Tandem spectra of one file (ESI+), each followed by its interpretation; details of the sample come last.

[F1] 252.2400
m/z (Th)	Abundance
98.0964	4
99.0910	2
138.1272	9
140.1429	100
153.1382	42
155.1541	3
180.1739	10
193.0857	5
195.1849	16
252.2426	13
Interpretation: Likely formula C15H29N3 ([M+H]+, ion C15H30N3+). tR 0.4 min.
Peaks: m/z 98.0964 C6H12N+; m/z 138.1272 C9H16N+; m/z 140.1429 C9H18N+; m/z 153.1382 C9H17N2+ loss of C6H13N; m/z 180.1739 C12H22N+ loss of C3H8N2; m/z 195.1849 C12H23N2+ loss of C3H7N; m/z 252.2426 C15H30N3+ (precursor)

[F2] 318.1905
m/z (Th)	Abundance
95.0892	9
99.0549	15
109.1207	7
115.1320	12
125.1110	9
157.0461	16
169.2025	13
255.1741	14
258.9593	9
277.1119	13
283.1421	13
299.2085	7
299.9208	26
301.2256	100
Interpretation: Unknown. tR 0.7 min.

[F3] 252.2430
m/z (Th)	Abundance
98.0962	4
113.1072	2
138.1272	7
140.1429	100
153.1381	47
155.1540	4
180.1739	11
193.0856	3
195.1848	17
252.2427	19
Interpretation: Likely formula C15H29N3 ([M+H]+, ion C15H30N3+). tR 1.4 min.
Peaks: m/z 98.0962 C6H12N+; m/z 138.1272 C9H16N+; m/z 140.1429 C9H18N+; m/z 153.1381 C9H17N2+ loss of C6H13N; m/z 180.1739 C12H22N+ loss of C3H8N2; m/z 195.1848 C12H23N2+ loss of C3H7N; m/z 252.2427 C15H30N3+ (precursor)

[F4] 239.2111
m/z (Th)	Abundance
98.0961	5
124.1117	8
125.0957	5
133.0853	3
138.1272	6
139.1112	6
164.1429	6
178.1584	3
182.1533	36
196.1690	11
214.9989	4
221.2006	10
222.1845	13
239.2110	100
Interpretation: Composition C14H27N2O+; not identified further. tR 1.7 min.
Peaks: m/z 98.0961 C6H12N+; m/z 124.1117 C8H14N+; m/z 125.0957 C8H13O+; m/z 138.1272 C9H16N+; m/z 139.1112 C9H15O+; m/z 164.1429 C11H18N+ loss of C3H9NO; m/z 178.1584 C12H20N+ loss of C2H7NO; m/z 182.1533 C11H20NO+ loss of C3H7N; m/z 196.1690 C12H22NO+ loss of C2H5N; m/z 221.2006 C14H25N2+ loss of H2O; m/z 222.1845 C14H24NO+ loss of NH3; m/z 239.2110 C14H27N2O+ (precursor)

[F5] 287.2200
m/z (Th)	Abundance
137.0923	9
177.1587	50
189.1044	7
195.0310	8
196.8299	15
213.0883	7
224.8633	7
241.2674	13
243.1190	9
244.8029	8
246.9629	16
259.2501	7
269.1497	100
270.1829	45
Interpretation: Unknown. tR 2.0 min.

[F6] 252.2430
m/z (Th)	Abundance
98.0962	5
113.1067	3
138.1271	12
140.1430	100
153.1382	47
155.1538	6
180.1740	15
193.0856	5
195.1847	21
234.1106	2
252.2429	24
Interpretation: Likely formula C15H29N3 ([M+H]+, ion C15H30N3+). tR 2.5 min.
Peaks: m/z 98.0962 C6H12N+; m/z 138.1271 C9H16N+; m/z 140.1430 C9H18N+; m/z 153.1382 C9H17N2+ loss of C6H13N; m/z 155.1538 C9H19N2+ loss of C6H11N; m/z 180.1740 C12H22N+ loss of C3H8N2; m/z 195.1847 C12H23N2+ loss of C3H7N; m/z 252.2429 C15H30N3+ (precursor)

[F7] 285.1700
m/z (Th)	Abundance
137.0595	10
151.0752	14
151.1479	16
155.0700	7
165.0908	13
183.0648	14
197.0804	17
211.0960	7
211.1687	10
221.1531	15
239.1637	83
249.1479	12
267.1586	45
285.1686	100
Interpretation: Likely formula C15H24O5 ([M+H]+, ion C15H25O5+). tR 2.8 min.
Peaks: m/z 137.0595 C8H9O2+; m/z 151.0752 C9H11O2+; m/z 151.1479 C11H19+; m/z 155.0700 C8H11O3+; m/z 165.0908 C10H13O2+; m/z 183.0648 C9H11O4+; m/z 197.0804 C10H13O4+ loss of C5H12O; m/z 211.0960 C11H15O4+ loss of C4H10O; m/z 211.1687 C13H23O2+ loss of C2H2O3; m/z 221.1531 C14H21O2+ loss of CH2O2 + H2O; m/z 239.1637 C14H23O3+ loss of CH2O2; m/z 249.1479 C15H21O3+ loss of 2 H2O; m/z 267.1586 C15H23O4+ loss of H2O; m/z 285.1686 C15H25O5+ (precursor)

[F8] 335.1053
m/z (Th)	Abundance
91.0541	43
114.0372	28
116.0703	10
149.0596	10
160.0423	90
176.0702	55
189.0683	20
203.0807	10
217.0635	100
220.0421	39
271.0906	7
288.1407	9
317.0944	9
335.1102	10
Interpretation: C16H18N2O4S, [M+H]+: Penicillin G or an isomer (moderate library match). CC1(C)SC2C(N=C(O)Cc3ccccc3)C(=O)N2C1C(=O)O. tR 3.0 min.
Peaks: m/z 91.0541 C7H7+; m/z 114.0372 C5H8NS+; m/z 116.0703 C5H10NO2+; m/z 160.0423 C6H10NO2S+; m/z 176.0702 C10H10NO2+; m/z 203.0807 C11H11N2O2+; m/z 217.0635 C8H13N2O3S+; m/z 220.0421 C11H10NO2S+; m/z 271.0906 C15H15N2OS+ loss of CH2O2 + H2O; m/z 317.0944 C16H17N2O3S+ loss of H2O

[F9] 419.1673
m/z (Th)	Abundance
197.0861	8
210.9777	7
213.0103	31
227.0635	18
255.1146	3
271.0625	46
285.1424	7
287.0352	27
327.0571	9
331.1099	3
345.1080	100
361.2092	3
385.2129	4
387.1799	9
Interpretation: No confident match or formula. tR 3.4 min.

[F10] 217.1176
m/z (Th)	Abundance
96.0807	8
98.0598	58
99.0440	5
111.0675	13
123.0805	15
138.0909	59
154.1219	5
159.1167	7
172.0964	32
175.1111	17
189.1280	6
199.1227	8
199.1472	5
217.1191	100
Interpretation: Composition C9H17N2O4+; not identified further. tR 4.3 min.
Peaks: m/z 96.0807 C6H10N+; m/z 98.0598 C5H8NO+; m/z 99.0440 C5H7O2+; m/z 123.0805 C8H11O+ loss of CH6N2O3; m/z 138.0909 C8H12NO+ loss of CH5NO3; m/z 172.0964 C8H14NO3+ loss of CH3NO; m/z 217.1191 C9H17N2O4+ (precursor)

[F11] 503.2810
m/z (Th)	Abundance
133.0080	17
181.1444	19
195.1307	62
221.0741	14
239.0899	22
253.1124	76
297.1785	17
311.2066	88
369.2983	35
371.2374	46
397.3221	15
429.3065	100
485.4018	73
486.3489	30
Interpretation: Unknown. tR 4.6 min.

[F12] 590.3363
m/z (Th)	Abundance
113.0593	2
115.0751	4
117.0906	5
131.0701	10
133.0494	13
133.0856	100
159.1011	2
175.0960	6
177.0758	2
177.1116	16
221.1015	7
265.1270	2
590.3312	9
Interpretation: Likely formula C25H48O14 ([M+NH4]+, ion C25H52NO14+). tR 4.6 min.
Ranked candidates: 0.07 C=COCCOCCOCCOCCOCCOCCOCCOCCOCCOCCOCCOC(=O)O as [M+NH4]+ (in silico); 0.06 NCCOCCOCCOCCOCCOCCOCCOCCOCCOCCOCCOCCOC(=O)O as [M+H]+; 0.04 C=COC(=O)OCCOCCOCCOCCOCCOCCOCCOCCOCCOCCOCCO as [M+NH4]+ (in silico); 0.83 something else
Peaks: m/z 117.0906 C6H13O2+; m/z 131.0701 C6H11O3+; m/z 133.0494 C5H9O4+; m/z 133.0856 C6H13O3+; m/z 175.0960 C8H15O4+; m/z 177.1116 C8H17O4+; m/z 221.1015 C9H17O6+; m/z 590.3312 C25H52NO14+ (precursor)

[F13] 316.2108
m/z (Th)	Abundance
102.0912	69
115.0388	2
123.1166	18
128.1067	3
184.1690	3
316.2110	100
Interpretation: Likely formula C16H29NO5 ([M+H]+, ion C16H30NO5+). tR 4.7 min.
Ranked candidates for C16H29NO5 [M+H]+: 0.11 COC(=O)CCC(=O)OCCN1C(C)(C)CC(O)CC1(C)C; 0.03 CC1(C)CC(OC(=O)CCCC(=O)O)CC(C)(C)N1CCO (in silico); 0.03 COC(=O)CCC(=O)OC1CC(C)(C)N(CCO)C(C)(C)C1 (in silico); 0.83 something else
Peaks: m/z 102.0912 C5H12NO+; m/z 123.1166 C9H15+; m/z 128.1067 C7H14NO+; m/z 184.1690 C11H22NO+; m/z 316.2110 C16H30NO5+ (precursor)

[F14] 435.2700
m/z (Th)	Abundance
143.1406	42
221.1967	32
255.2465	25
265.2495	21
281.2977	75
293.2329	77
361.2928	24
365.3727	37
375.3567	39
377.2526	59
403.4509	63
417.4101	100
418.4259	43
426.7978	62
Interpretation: No annotation. tR 5.1 min.

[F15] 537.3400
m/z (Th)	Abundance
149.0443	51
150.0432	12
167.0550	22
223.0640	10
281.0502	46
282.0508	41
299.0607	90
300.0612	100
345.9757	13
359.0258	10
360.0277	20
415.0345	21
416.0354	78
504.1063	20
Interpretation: Unknown. tR 5.3 min.

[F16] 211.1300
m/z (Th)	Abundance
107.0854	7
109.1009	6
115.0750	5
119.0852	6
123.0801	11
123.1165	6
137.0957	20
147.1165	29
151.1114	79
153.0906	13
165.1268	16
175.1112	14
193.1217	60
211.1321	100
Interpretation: Composition C12H19O3+; not identified further. tR 5.4 min.
Peaks: m/z 107.0854 C8H11+; m/z 109.1009 C8H13+; m/z 115.0750 C6H11O2+ loss of C6H8O; m/z 119.0852 C9H11+ loss of C3H8O3; m/z 123.0801 C8H11O+ loss of C4H8O2; m/z 123.1165 C9H15+ loss of C3H4O3; m/z 137.0957 C9H13O+ loss of C3H6O2; m/z 147.1165 C11H15+ loss of CH2O2 + H2O; m/z 151.1114 C10H15O+ loss of C2H4O2; m/z 153.0906 C9H13O2+ loss of C3H6O; m/z 165.1268 C11H17O+ loss of CH2O2; m/z 175.1112 C12H15O+ loss of 2 H2O; m/z 193.1217 C12H17O2+ loss of H2O; m/z 211.1321 C12H19O3+ (precursor)

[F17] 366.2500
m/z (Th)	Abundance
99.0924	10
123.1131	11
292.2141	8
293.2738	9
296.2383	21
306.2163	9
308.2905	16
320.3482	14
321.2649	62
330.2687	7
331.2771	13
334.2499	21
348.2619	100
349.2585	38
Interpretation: Unknown. tR 5.7 min.

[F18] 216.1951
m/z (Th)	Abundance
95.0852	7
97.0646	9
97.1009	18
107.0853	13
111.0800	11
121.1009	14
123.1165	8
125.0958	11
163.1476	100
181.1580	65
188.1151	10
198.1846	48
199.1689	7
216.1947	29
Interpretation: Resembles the [M+H]+ spectrum of 3-hydroxylauric acid (CCCCCCCCCC(O)CC(=O)O, m/z 217.1798); the precursor differs by +HN -O. (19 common, 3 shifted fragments) Likely C12H25NO2, observed as [M+H]+. Most simply O replaced by NH (such as acid to amide), position undetermined. The formula is firmer than the structure. tR 5.7 min.
Peaks: m/z 95.0852 C7H11+; m/z 97.0646 C6H9O+; m/z 97.1009 C7H13+; m/z 107.0853 C8H11+; m/z 111.0800 C7H11O+; m/z 121.1009 C9H13+ loss of C3H13NO2; m/z 123.1165 C9H15+ loss of C3H11NO2; m/z 163.1476 C12H19+ loss of 2 H2O + NH3; m/z 181.1580 C12H21O+ loss of H2O + NH3; m/z 198.1846 C12H24NO+ loss of H2O; m/z 199.1689 C12H23O2+ loss of NH3; m/z 216.1947 C12H26NO2+ (precursor)

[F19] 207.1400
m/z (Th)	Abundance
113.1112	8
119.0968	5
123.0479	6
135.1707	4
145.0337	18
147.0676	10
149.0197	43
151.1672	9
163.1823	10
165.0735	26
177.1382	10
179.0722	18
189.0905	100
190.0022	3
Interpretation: No confident match or formula. tR 5.9 min.

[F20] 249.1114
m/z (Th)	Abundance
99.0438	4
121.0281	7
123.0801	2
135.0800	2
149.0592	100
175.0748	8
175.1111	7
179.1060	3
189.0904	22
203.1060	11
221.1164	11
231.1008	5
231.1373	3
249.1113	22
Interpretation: Composition C14H17O4+; not identified further. tR 5.9 min.
Peaks: m/z 121.0281 C7H5O2+; m/z 149.0592 C9H9O2+; m/z 175.0748 C11H11O2+ loss of C3H6O2; m/z 175.1111 C12H15O+ loss of C2H2O3; m/z 189.0904 C12H13O2+ loss of C2H4O2; m/z 203.1060 C13H15O2+ loss of CH2O2; m/z 221.1164 C13H17O3+ loss of CO; m/z 231.1008 C14H15O3+ loss of H2O; m/z 249.1113 C14H17O4+ (precursor)

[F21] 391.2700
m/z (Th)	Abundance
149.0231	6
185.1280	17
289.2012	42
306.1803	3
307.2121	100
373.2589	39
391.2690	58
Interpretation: Likely formula C21H34N4O3 ([M+H]+, ion C21H35N4O3+). tR 6.2 min.
Ranked candidates for C21H34N4O3 [M+H]+: 0.13 CCCCC(=O)Nc1cc(NC(=O)CCCC)c(NC(=O)CCCC)cc1N (in silico); 0.05 CC(C)(C)C(=O)Nc1cc(NC(=O)C(C)(C)C)c(NC(=O)C(C)(C)C)cc1N (in silico); 0.82 something else
Peaks: m/z 149.0231 C8H5O3+; m/z 185.1280 C9H17N2O2+; m/z 289.2012 C16H25N4O+; m/z 307.2121 C16H27N4O2+ loss of C5H8O; m/z 373.2589 C21H33N4O2+ loss of H2O; m/z 391.2690 C21H35N4O3+ (precursor)

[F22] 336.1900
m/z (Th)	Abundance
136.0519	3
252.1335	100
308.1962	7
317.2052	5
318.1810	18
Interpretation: Formula only (level 4): C17H25N3O4, [M+H]+. tR 6.2 min.
Peaks: m/z 252.1335 C12H18N3O3+ loss of C5H8O; m/z 308.1962 C16H26N3O3+ loss of CO; m/z 318.1810 C17H24N3O3+ loss of H2O

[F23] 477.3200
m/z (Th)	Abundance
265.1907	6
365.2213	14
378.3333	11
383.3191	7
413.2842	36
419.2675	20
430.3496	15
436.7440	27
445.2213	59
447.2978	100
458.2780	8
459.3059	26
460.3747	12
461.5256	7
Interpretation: No annotation. tR 6.4 min.

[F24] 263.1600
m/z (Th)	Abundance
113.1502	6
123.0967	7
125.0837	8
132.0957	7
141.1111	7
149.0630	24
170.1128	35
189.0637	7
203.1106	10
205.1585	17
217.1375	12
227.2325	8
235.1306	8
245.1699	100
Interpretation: No annotation. tR 6.6 min.

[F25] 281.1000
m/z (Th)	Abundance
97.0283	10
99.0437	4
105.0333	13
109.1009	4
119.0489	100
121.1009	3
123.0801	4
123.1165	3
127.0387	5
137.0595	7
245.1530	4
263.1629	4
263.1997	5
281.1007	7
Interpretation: Composition C14H17O6+; not identified further. tR 7.0 min.
Peaks: m/z 97.0283 C5H5O2+; m/z 105.0333 C7H5O+; m/z 119.0489 C8H7O+; m/z 127.0387 C6H7O3+; m/z 137.0595 C8H9O2+; m/z 281.1007 C14H17O6+ (precursor)

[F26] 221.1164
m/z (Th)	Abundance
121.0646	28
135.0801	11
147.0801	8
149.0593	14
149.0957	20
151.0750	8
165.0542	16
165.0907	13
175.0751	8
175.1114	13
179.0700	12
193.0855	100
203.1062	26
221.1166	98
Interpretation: Composition C13H17O3+; not identified further. tR 7.3 min.
Peaks: m/z 121.0646 C8H9O+; m/z 135.0801 C9H11O+ loss of C4H6O2; m/z 147.0801 C10H11O+ loss of C3H6O2; m/z 149.0593 C9H9O2+ loss of C4H8O; m/z 149.0957 C10H13O+ loss of C3H4O2; m/z 151.0750 C9H11O2+ loss of C4H6O; m/z 165.0542 C9H9O3+ loss of C4H8; m/z 165.0907 C10H13O2+ loss of C3H4O; m/z 175.0751 C11H11O2+ loss of C2H6O; m/z 175.1114 C12H15O+ loss of CH2O2; m/z 179.0700 C10H11O3+ loss of C3H6; m/z 193.0855 C11H13O3+ loss of C2H4; m/z 203.1062 C13H15O2+ loss of H2O; m/z 221.1166 C13H17O3+ (precursor)

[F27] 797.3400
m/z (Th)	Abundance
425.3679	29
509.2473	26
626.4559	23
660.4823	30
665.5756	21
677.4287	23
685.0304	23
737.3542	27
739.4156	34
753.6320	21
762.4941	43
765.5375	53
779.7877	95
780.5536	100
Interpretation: Not annotated. tR 7.4 min.

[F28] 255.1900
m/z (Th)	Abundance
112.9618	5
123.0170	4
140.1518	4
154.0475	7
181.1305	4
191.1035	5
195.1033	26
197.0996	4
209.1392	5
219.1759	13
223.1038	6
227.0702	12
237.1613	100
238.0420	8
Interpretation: No annotation. tR 7.4 min.

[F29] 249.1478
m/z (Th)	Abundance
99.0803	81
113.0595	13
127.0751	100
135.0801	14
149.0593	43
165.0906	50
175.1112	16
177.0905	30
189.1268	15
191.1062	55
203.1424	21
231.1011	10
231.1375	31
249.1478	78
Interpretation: Composition C15H21O3+; not identified further. tR 7.6 min.
Peaks: m/z 99.0803 C6H11O+; m/z 113.0595 C6H9O2+; m/z 127.0751 C7H11O2+; m/z 135.0801 C9H11O+; m/z 149.0593 C9H9O2+; m/z 165.0906 C10H13O2+ loss of C5H8O; m/z 175.1112 C12H15O+ loss of C3H6O2; m/z 177.0905 C11H13O2+ loss of C4H8O; m/z 189.1268 C13H17O+ loss of C2H4O2; m/z 191.1062 C12H15O2+ loss of C3H6O; m/z 203.1424 C14H19O+ loss of CH2O2; m/z 231.1375 C15H19O2+ loss of H2O; m/z 249.1478 C15H21O3+ (precursor)

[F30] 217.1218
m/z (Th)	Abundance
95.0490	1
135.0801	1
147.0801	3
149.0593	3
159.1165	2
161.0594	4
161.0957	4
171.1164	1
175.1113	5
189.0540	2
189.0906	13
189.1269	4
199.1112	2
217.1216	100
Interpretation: Composition C14H17O2+; not identified further. tR 7.6 min.
Peaks: m/z 95.0490 C6H7O+; m/z 135.0801 C9H11O+ loss of C5H6O; m/z 147.0801 C10H11O+ loss of C4H6O; m/z 149.0593 C9H9O2+ loss of C5H8; m/z 159.1165 C12H15+ loss of C2H2O2; m/z 161.0594 C10H9O2+ loss of C4H8; m/z 161.0957 C11H13O+ loss of C3H4O; m/z 171.1164 C13H15+ loss of CH2O2; m/z 175.1113 C12H15O+ loss of C2H2O; m/z 189.0906 C12H13O2+ loss of C2H4; m/z 189.1269 C13H17O+ loss of CO; m/z 199.1112 C14H15O+ loss of H2O; m/z 217.1216 C14H17O2+ (precursor)

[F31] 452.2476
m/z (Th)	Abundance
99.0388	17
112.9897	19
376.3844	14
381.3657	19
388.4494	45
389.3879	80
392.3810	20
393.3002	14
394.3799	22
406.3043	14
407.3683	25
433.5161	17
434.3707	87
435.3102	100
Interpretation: No confident match or formula. tR 7.6 min.

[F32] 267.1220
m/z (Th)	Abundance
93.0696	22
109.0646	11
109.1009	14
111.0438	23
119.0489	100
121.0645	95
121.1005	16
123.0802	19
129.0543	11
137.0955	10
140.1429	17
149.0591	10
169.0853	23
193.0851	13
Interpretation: Composition C14H19O5+; not identified further. tR 7.7 min.
Peaks: m/z 93.0696 C7H9+; m/z 109.0646 C7H9O+; m/z 109.1009 C8H13+; m/z 111.0438 C6H7O2+; m/z 119.0489 C8H7O+; m/z 121.0645 C8H9O+; m/z 121.1005 C9H13+; m/z 123.0802 C8H11O+; m/z 129.0543 C6H9O3+; m/z 137.0955 C9H13O+; m/z 149.0591 C9H9O2+; m/z 169.0853 C9H13O3+ loss of C5H6O2; m/z 193.0851 C11H13O3+ loss of C3H6O2

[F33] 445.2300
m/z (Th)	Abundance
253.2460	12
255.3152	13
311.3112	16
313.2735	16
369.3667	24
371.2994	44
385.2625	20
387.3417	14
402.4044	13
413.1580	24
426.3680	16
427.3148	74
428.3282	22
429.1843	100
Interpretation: Not annotated. tR 8.8 min.

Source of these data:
Organism or sample type: Homo sapiens
MS platform: LTQ Orbitrap Velos
Study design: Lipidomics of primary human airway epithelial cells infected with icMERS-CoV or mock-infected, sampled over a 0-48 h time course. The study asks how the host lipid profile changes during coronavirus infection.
Treatment: mock infection
Method: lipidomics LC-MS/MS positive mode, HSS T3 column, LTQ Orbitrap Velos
Material: primary human airway epithelial cells
Time: 48 h
Project: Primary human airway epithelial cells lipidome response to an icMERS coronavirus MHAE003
